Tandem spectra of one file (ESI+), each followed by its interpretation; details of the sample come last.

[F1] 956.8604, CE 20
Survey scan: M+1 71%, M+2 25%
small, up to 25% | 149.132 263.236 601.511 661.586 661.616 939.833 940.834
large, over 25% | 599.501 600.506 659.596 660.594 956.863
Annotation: Composition C61H114NO6+; not identified further. Likely class: Glycerolipids. RT 10.0 min.
Annotated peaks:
- m/z 149.132 C11H17+
- m/z 263.236 C18H31O+
- m/z 599.501 C39H67O4+
- m/z 659.596 C43H79O4+
- m/z 660.594 C42H78NO4+
- m/z 661.616 C43H81O4+
- m/z 939.833 C61H111O6+ loss of NH3
- m/z 940.834 C60H110NO6+ loss of CH4
- m/z 956.863 C61H114NO6+ precursor

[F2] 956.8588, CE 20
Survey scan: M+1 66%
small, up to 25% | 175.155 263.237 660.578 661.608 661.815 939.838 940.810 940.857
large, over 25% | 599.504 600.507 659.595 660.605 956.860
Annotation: [M+NH4]+ of TG 58:4, C61H110O6 (rule-based lipid annotation). Only the total of carbons and double bonds is known. RT 9.9 min.
Annotated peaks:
- m/z 263.237 C18H31O+
- m/z 599.504 C39H67O4+
- m/z 659.595 C43H79O4+
- m/z 660.605 C43H80O4+•
- m/z 939.838 C61H111O6+ loss of NH3
- m/z 956.860 C61H114NO6+ precursor

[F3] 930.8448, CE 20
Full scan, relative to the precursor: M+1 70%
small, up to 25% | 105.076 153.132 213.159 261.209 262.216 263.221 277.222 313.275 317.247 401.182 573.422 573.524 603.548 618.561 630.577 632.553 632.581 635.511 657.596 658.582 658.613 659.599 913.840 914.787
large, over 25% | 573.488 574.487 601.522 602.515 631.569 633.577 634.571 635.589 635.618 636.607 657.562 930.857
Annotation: Composition C59H112NO6+; not identified further. Likely class: Glycerolipids. RT 10.0 min.
Annotated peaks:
- m/z 261.209 C17H27NO+•
- m/z 262.216 C17H28NO+
- m/z 263.221 C14H31O4+
- m/z 313.275 C19H37O3+
- m/z 317.247 C21H33O2+
- m/z 573.488 C37H65O4+
- m/z 573.524 C38H69O3+
- m/z 601.522 C39H69O4+
- m/z 602.515 C38H68NO4+
- m/z 631.569 C41H75O4+
- m/z 632.581 C37H78NO6+
- m/z 658.613 C43H80NO3+
- m/z 659.599 C43H79O4+
- m/z 930.857 C59H112NO6+ precursor

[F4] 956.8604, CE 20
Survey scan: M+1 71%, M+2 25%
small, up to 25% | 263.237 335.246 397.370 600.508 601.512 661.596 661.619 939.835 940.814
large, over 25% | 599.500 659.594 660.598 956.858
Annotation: Lipid: TG 58:4 (C61H110O6, [M+NH4]+). RT 10.0 min.
Annotated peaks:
- m/z 263.237 C18H31O+
- m/z 599.500 C39H67O4+
- m/z 600.508 C39H68O4+•
- m/z 659.594 C43H79O4+
- m/z 939.835 C61H111O6+ loss of NH3
- m/z 956.858 C61H114NO6+ precursor

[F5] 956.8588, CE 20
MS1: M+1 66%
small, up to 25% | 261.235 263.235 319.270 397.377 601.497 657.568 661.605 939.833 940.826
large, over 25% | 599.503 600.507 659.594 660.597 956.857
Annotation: Level 3: TG 58:4 | C61H110O6 | [M+NH4]+. RT 10.0 min.
Annotated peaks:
- m/z 263.235 C18H31O+
- m/z 599.503 C39H67O4+
- m/z 659.594 C43H79O4+
- m/z 939.833 C61H111O6+ loss of NH3
- m/z 956.857 C61H114NO6+ precursor

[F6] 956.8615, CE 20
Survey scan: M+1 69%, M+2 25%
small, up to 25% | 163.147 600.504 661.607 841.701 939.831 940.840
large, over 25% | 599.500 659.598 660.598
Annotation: triacylglycerol; TG 58:4; C61H110O6; [M+NH4]+. Only the total of carbons and double bonds is known. RT 9.9 min.
Annotated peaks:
- m/z 599.500 C39H67O4+
- m/z 659.598 C43H79O4+

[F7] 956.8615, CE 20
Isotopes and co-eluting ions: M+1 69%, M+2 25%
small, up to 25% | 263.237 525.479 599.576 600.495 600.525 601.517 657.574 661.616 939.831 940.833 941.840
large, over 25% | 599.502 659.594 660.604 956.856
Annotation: Level 3: TG 58:4 | C61H110O6 | [M+NH4]+. Only the total of carbons and double bonds is known. RT 9.9 min.
Annotated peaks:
- m/z 263.237 C18H31O+
- m/z 599.502 C39H67O4+
- m/z 599.576 C41H75O2+
- m/z 600.495 C38H66NO4+
- m/z 601.517 C39H69O4+
- m/z 659.594 C43H79O4+
- m/z 660.604 C43H80O4+•
- m/z 661.616 C43H81O4+
- m/z 940.833 C60H110NO6+ loss of CH4
- m/z 956.856 C61H114NO6+ precursor

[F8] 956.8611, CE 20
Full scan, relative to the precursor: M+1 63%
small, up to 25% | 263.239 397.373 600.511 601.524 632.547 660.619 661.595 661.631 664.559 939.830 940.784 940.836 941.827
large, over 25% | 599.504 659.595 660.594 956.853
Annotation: Composition C61H114NO6+; not identified further. Likely class: Glycerolipids. RT 9.9 min.
Annotated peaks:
- m/z 599.504 C39H67O4+
- m/z 600.511 C39H68O4+•
- m/z 659.595 C43H79O4+
- m/z 660.594 C42H78NO4+
- m/z 940.836 C60H110NO6+ loss of CH4
- m/z 956.853 C61H114NO6+ precursor

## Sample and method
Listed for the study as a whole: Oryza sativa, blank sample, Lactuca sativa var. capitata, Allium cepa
Instrument: Waters Xevo G2 Q-Tof
Sample: tissue: caryopsis; organism: Oryza sativa; cultivar: Tachisuzuka
Dataset: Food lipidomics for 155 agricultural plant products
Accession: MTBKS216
